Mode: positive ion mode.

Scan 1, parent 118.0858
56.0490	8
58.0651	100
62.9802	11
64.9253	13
Ion formula C5H12NO2+; adduct and structure open. Confidence 1.00. RT = 5 s.
Annotated peaks: m/z 56.0490 C3H6N+ (loss of C2H6O2) | m/z 58.0651 C3H8N+ (loss of C2H4O2)

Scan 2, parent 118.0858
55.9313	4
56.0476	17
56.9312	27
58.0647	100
Ion formula C5H12NO2+; adduct and structure open. Confidence 1.00. RT = 9 s.
Annotated peaks: m/z 58.0647 C3H8N+ (loss of C2H4O2)

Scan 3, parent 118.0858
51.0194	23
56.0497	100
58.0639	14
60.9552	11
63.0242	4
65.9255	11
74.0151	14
Ion formula C5H12NO2+; adduct and structure open. Confidence 0.98. RT = 18 s.
Annotated peaks: m/z 56.0497 C3H6N+ (loss of C2H6O2) | m/z 58.0639 C3H8N+ (loss of C2H4O2)

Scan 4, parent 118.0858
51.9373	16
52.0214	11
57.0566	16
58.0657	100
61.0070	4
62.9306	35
Ion formula C5H12NO2+; adduct and structure open. Confidence 0.99. RT = 28 s.
Annotated peaks: m/z 58.0657 C3H8N+ (loss of C2H4O2)

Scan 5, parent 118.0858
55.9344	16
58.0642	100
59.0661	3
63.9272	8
Ion formula C5H12NO2+; adduct and structure open. Confidence 0.99. RT = 33 s.
Annotated peaks: m/z 58.0642 C3H8N+ (loss of C2H4O2)

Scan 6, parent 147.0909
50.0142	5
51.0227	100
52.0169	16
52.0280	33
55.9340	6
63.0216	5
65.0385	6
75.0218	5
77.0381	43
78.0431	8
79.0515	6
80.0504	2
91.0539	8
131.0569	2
Likely formula C9H10N2 ([M+H]+, ion C9H11N2+). Confidence 0.97. RT = 61 s.
Possible structures for C9H10N2 [M+H]+ (probability): Dimethylbenzimidazole, Cc1cc2nc[nH]c2cc1C 28% | 2,6-dimethyl-1H-benzimidazole, Cc1ccc2nc(C)[nH]c2c1 16% | 2-Phenyl-2-imidazoline, c1ccc(C2=NCCN2)cc1 9% | other 47%
Annotated peaks: m/z 51.0227 C4H3+ (loss of C5H8N2) | m/z 52.0169 C3H2N+ (loss of C6H9N) | m/z 63.0216 C5H3+ (loss of C4H8N2) | m/z 65.0385 C5H5+ (loss of C4H6N2) | m/z 77.0381 C6H5+ (loss of C3H6N2) | m/z 91.0539 C7H7+ (loss of C2H4N2)

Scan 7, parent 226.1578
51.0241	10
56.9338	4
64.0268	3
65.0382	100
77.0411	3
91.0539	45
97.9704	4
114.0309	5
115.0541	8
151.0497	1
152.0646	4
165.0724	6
Ion formula C16H20N+; adduct and structure open. Likely class: Benzene and substituted derivatives. Confidence 1.00. RT = 80 s.
Possible structures for C16H20N [M]+ (probability): Dibenzyldimethyl ammonium, C[N+](C)(Cc1ccccc1)Cc1ccccc1 12% | other 88%
Annotated peaks: m/z 51.0241 C4H3+ (loss of C12H17N) | m/z 65.0382 C5H5+ (loss of C11H15N) | m/z 91.0539 C7H7+ (loss of C9H13N) | m/z 115.0541 C9H7+ (loss of C7H13N)

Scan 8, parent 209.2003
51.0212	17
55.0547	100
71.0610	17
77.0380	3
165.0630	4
Ion formula C13H25N2+; adduct and structure open. Confidence 0.99. RT = 91 s.
Annotated peaks: m/z 51.0212 C4H3+ (loss of C9H22N2) | m/z 55.0547 C4H7+ (loss of C9H18N2) | m/z 71.0610 C3H7N2+ (loss of C10H18)

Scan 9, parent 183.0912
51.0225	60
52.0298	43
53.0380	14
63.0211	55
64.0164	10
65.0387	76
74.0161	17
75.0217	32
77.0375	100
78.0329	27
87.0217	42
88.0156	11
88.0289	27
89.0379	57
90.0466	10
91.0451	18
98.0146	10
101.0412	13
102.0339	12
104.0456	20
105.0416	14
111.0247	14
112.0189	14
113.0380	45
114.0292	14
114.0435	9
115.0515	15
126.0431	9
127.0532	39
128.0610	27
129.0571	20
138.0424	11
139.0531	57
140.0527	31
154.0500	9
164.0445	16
Likely formula C12H10N2 ([M+H]+, ion C12H11N2+). Confidence 0.95. RT = 101 s.
Possible structures for C12H10N2 [M+H]+ (probability): 5,10-dihydrophenazine, c1ccc2c(c1)Nc1ccccc1N2 22% | other 78%
Annotated peaks: m/z 51.0225 C4H3+ (loss of C8H8N2) | m/z 53.0380 C4H5+ (loss of C8H6N2) | m/z 63.0211 C5H3+ (loss of C7H8N2) | m/z 64.0164 C4H2N+ (loss of C8H9N) | m/z 65.0387 C5H5+ (loss of C7H6N2) | m/z 77.0375 C6H5+ (loss of C6H6N2) | m/z 78.0329 C5H4N+ (loss of C7H7N) | m/z 89.0379 C7H5+ (loss of C5H6N2) | m/z 102.0339 C7H4N+ (loss of C5H7N) | m/z 113.0380 C9H5+ (loss of C3H6N2) | m/z 127.0532 C10H7+ (loss of C2H4N2) | m/z 139.0531 C11H7+ (loss of CH4N2)

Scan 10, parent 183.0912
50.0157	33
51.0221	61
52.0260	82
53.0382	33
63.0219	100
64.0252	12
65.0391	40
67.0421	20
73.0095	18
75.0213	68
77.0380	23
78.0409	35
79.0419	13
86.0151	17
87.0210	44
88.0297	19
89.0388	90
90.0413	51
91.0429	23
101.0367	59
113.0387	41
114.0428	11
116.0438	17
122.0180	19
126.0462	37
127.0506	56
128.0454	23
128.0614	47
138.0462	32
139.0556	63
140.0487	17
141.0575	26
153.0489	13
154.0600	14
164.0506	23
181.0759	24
Likely formula C12H10N2 ([M+H]+, ion C12H11N2+). Confidence 0.95. RT = 102 s.
Possible structures for C12H10N2 [M+H]+ (probability): 5,10-dihydrophenazine, c1ccc2c(c1)Nc1ccccc1N2 7% | 9H-carbazol-3-amine, Nc1ccc2[nH]c3ccccc3c2c1 5% | other 88%
Annotated peaks: m/z 51.0221 C4H3+ (loss of C8H8N2) | m/z 53.0382 C4H5+ (loss of C8H6N2) | m/z 63.0219 C5H3+ (loss of C7H8N2) | m/z 65.0391 C5H5+ (loss of C7H6N2) | m/z 77.0380 C6H5+ (loss of C6H6N2) | m/z 89.0388 C7H5+ (loss of C5H6N2) | m/z 101.0367 C8H5+ (loss of C4H6N2) | m/z 113.0387 C9H5+ (loss of C3H6N2) | m/z 140.0487 C10H6N+ (loss of C2H5N)

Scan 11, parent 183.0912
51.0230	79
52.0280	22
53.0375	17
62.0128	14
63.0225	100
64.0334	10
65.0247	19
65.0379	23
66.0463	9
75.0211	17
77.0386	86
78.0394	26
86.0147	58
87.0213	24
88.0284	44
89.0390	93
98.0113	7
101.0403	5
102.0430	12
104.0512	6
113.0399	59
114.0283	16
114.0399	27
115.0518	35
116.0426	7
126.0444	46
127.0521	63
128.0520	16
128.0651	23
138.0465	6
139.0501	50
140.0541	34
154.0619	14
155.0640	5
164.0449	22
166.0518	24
Likely formula C12H10N2 ([M+H]+, ion C12H11N2+). Confidence 0.96. RT = 103 s.
Annotated peaks: m/z 51.0230 C4H3+ (loss of C8H8N2) | m/z 53.0375 C4H5+ (loss of C8H6N2) | m/z 63.0225 C5H3+ (loss of C7H8N2) | m/z 65.0379 C5H5+ (loss of C7H6N2) | m/z 77.0386 C6H5+ (loss of C6H6N2) | m/z 89.0390 C7H5+ (loss of C5H6N2)

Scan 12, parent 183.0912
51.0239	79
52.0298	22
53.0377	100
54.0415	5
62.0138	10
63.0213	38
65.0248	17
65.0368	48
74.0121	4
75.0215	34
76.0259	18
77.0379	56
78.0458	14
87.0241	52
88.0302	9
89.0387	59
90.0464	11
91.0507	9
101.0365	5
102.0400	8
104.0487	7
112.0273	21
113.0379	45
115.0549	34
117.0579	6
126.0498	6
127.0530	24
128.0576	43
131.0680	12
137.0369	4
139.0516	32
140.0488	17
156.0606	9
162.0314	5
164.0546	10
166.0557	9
Likely formula C12H10N2 ([M+H]+, ion C12H11N2+). Confidence 0.95. RT = 103 s.
Possible structures for C12H10N2 [M+H]+ (probability): 5,10-dihydrophenazine, c1ccc2c(c1)Nc1ccccc1N2 7% | 9H-carbazol-3-amine, Nc1ccc2[nH]c3ccccc3c2c1 5% | other 88%
Annotated peaks: m/z 51.0239 C4H3+ (loss of C8H8N2) | m/z 53.0377 C4H5+ (loss of C8H6N2) | m/z 63.0213 C5H3+ (loss of C7H8N2) | m/z 65.0368 C5H5+ (loss of C7H6N2) | m/z 77.0379 C6H5+ (loss of C6H6N2) | m/z 89.0387 C7H5+ (loss of C5H6N2) | m/z 104.0487 C7H6N+ (loss of C5H5N) | m/z 113.0379 C9H5+ (loss of C3H6N2) | m/z 115.0549 C9H7+ (loss of C3H4N2) | m/z 127.0530 C10H7+ (loss of C2H4N2) | m/z 140.0488 C10H6N+ (loss of C2H5N)

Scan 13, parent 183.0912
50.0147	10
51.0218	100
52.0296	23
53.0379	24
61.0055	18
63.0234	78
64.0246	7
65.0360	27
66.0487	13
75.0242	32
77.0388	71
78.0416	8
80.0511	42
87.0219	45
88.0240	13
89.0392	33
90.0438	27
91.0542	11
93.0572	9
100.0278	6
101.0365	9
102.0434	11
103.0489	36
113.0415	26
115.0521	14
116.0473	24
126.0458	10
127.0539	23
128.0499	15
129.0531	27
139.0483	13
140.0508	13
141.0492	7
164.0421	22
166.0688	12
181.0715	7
Likely formula C12H10N2 ([M+H]+, ion C12H11N2+). Confidence 0.96. RT = 103 s.
Possible structures for C12H10N2 [M+H]+ (probability): 5,10-dihydrophenazine, c1ccc2c(c1)Nc1ccccc1N2 7% | 9H-carbazol-3-amine, Nc1ccc2[nH]c3ccccc3c2c1 5% | other 88%
Annotated peaks: m/z 51.0218 C4H3+ (loss of C8H8N2) | m/z 53.0379 C4H5+ (loss of C8H6N2) | m/z 63.0234 C5H3+ (loss of C7H8N2) | m/z 77.0388 C6H5+ (loss of C6H6N2) | m/z 89.0392 C7H5+ (loss of C5H6N2) | m/z 91.0542 C7H7+ (loss of C5H4N2) | m/z 127.0539 C10H7+ (loss of C2H4N2) | m/z 128.0499 C9H6N+ (loss of C3H5N)

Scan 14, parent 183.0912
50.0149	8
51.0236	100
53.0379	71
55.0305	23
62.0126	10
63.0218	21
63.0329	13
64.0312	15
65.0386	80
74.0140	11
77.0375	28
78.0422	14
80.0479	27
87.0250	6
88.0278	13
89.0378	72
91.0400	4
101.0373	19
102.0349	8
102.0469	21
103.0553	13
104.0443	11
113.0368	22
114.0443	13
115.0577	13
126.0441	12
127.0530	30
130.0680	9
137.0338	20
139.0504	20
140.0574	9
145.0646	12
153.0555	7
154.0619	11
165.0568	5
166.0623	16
Likely formula C12H10N2 ([M+H]+, ion C12H11N2+). Confidence 0.95. RT = 104 s.
Possible structures for C12H10N2 [M+H]+ (probability): 5,10-dihydrophenazine, c1ccc2c(c1)Nc1ccccc1N2 21% | 9H-carbazol-3-amine, Nc1ccc2[nH]c3ccccc3c2c1 7% | other 72%
Annotated peaks: m/z 51.0236 C4H3+ (loss of C8H8N2) | m/z 53.0379 C4H5+ (loss of C8H6N2) | m/z 55.0305 C2H3N2+ (loss of C10H8) | m/z 63.0218 C5H3+ (loss of C7H8N2) | m/z 65.0386 C5H5+ (loss of C7H6N2) | m/z 77.0375 C6H5+ (loss of C6H6N2) | m/z 80.0479 C5H6N+ (loss of C7H5N) | m/z 89.0378 C7H5+ (loss of C5H6N2) | m/z 101.0373 C8H5+ (loss of C4H6N2) | m/z 102.0349 C7H4N+ (loss of C5H7N) | m/z 103.0553 C8H7+ (loss of C4H4N2) | m/z 113.0368 C9H5+ (loss of C3H6N2) | m/z 127.0530 C10H7+ (loss of C2H4N2)

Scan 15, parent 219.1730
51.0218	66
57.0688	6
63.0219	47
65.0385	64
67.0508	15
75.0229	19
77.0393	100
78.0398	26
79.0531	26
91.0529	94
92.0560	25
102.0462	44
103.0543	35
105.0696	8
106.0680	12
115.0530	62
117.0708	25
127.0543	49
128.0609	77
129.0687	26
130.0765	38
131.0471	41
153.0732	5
Ion formula C15H23O+; adduct and structure open. Confidence 0.99. RT = 105 s.
Annotated peaks: m/z 51.0218 C4H3+ (loss of C11H20O) | m/z 57.0688 C4H9+ (loss of C11H14O) | m/z 63.0219 C5H3+ (loss of C10H20O) | m/z 65.0385 C5H5+ (loss of C10H18O) | m/z 77.0393 C6H5+ (loss of C9H18O) | m/z 79.0531 C6H7+ (loss of C9H16O) | m/z 91.0529 C7H7+ (loss of C8H16O) | m/z 103.0543 C8H7+ (loss of C7H16O) | m/z 105.0696 C8H9+ (loss of C7H14O) | m/z 115.0530 C9H7+ (loss of C6H16O) | m/z 117.0708 C9H9+ (loss of C6H14O)

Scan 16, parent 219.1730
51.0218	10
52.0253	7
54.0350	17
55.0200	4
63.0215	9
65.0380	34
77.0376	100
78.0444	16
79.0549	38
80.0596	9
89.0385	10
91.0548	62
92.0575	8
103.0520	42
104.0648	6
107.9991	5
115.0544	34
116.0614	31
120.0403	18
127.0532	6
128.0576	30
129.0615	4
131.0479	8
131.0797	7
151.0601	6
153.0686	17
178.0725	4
Ion formula C15H23O+; adduct and structure open. Confidence 0.99. RT = 105 s.
Annotated peaks: m/z 51.0218 C4H3+ (loss of C11H20O) | m/z 63.0215 C5H3+ (loss of C10H20O) | m/z 65.0380 C5H5+ (loss of C10H18O) | m/z 77.0376 C6H5+ (loss of C9H18O) | m/z 79.0549 C6H7+ (loss of C9H16O) | m/z 89.0385 C7H5+ (loss of C8H18O) | m/z 91.0548 C7H7+ (loss of C8H16O) | m/z 115.0544 C9H7+ (loss of C6H16O)

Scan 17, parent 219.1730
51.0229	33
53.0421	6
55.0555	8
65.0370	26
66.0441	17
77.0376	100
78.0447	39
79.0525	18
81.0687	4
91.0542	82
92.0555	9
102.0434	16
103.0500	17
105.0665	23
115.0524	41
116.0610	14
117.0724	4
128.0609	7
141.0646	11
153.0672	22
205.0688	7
Ion formula C15H23O+; adduct and structure open. Confidence 0.99. RT = 106 s.
Annotated peaks: m/z 51.0229 C4H3+ (loss of C11H20O) | m/z 55.0555 C4H7+ (loss of C11H16O) | m/z 65.0370 C5H5+ (loss of C10H18O) | m/z 77.0376 C6H5+ (loss of C9H18O) | m/z 79.0525 C6H7+ (loss of C9H16O) | m/z 81.0687 C6H9+ (loss of C9H14O) | m/z 91.0542 C7H7+ (loss of C8H16O) | m/z 115.0524 C9H7+ (loss of C6H16O)

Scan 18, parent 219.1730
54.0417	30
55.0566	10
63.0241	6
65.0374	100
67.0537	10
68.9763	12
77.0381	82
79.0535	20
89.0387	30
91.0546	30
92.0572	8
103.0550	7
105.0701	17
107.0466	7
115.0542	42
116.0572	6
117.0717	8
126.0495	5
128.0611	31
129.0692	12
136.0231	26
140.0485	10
Ion formula C15H23O+; adduct and structure open. Confidence 0.99. RT = 106 s.
Annotated peaks: m/z 63.0241 C5H3+ (loss of C10H20O) | m/z 65.0374 C5H5+ (loss of C10H18O) | m/z 67.0537 C5H7+ (loss of C10H16O) | m/z 77.0381 C6H5+ (loss of C9H18O) | m/z 79.0535 C6H7+ (loss of C9H16O) | m/z 89.0387 C7H5+ (loss of C8H18O) | m/z 91.0546 C7H7+ (loss of C8H16O) | m/z 103.0550 C8H7+ (loss of C7H16O) | m/z 105.0701 C8H9+ (loss of C7H14O) | m/z 115.0542 C9H7+ (loss of C6H16O)

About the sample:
Organism: Antarctic bacteria
MS platform: Agilent QTOF
Preparation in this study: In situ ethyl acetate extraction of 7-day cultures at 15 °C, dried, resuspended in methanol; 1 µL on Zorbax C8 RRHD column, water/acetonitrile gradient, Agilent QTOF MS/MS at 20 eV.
This injection: medium: ES; treatment: lipopolysaccharide (LPS)
Data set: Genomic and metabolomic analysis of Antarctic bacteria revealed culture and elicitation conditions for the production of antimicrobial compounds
